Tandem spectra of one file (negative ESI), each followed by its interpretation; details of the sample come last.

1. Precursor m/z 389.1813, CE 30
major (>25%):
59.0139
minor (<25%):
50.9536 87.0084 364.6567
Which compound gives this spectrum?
Ion formula C18H29O9-; adduct and structure open. Confidence 0.96. Elutes at 264 s.
Assigned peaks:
59.0139: C2H3O2-
87.0084: C3H3O3-

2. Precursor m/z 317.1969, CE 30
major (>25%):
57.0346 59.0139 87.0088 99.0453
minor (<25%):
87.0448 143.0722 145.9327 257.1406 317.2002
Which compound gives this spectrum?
Ion formula C16H29O6-; adduct and structure open. Confidence 0.98. Elutes at 263 s.
Assigned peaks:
57.0346: C3H5O-
59.0139: C2H3O2-
87.0088: C3H3O3-
87.0448: C4H7O2-
99.0453: C5H7O2-
143.0722: C7H11O3- loss of C9H18O3
317.2002: C16H29O6- (precursor)

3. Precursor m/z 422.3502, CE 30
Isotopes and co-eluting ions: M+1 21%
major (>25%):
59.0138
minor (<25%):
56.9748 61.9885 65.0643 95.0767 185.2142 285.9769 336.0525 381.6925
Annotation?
No confident match or formula. Elutes at 264 s.

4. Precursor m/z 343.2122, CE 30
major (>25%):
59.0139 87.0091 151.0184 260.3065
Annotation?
Ion formula C18H31O6-; adduct and structure open. Confidence 0.97. Elutes at 264 s.
Assigned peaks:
59.0139: C2H3O2-
87.0091: C3H3O3-

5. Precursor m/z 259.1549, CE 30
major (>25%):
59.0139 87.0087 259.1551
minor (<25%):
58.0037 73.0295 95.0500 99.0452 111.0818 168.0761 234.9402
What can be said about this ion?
Ion formula C13H23O5-; adduct and structure open. Confidence 1.00. Elutes at 264 s.
Assigned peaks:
59.0139: C2H3O2-
73.0295: C3H5O2- loss of C10H18O3
87.0087: C3H3O3- loss of C10H20O2
95.0500: C6H7O- loss of C7H16O4
99.0452: C5H7O2- loss of C8H16O3
111.0818: C7H11O- loss of C6H12O4
259.1551: C13H23O5- (precursor)

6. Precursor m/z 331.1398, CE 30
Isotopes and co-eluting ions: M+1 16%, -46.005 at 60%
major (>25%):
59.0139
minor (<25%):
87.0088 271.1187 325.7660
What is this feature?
Ion formula C15H23O8-; adduct and structure open. Confidence 0.99. Elutes at 264 s.
Assigned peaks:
59.0139: C2H3O2-
87.0088: C3H3O3-
271.1187: C13H19O6- loss of C2H4O2

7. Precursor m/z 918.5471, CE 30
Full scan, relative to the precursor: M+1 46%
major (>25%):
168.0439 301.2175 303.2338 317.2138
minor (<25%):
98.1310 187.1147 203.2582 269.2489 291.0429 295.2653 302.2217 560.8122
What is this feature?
No confident match or formula. Elutes at 264 s.

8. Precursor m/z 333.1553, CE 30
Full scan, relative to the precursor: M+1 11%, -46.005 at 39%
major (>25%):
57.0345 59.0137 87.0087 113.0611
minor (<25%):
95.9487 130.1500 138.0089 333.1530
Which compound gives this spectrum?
Ion formula probably C15H25O8-. Confidence 0.88. Elutes at 263 s.
Assigned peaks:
57.0345: C3H5O-
59.0137: C2H3O2-
87.0087: C3H3O3-
113.0611: C6H9O2-
333.1530: C15H25O8- (precursor)

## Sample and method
Organism: Caenorhabditis elegans
Instrument: Thermo Orbitrap ID-X Tribrid
This injection: method: negative mode lipidomics, C18; genotype: osm-8(dr170) ptr-23(dr180) double mutant; medium: NGM plates with OP50, 51 mM NaCl; time: day 1 adult; material: whole worms (day 1 adults); sample source: C.Elegans tissue
Project: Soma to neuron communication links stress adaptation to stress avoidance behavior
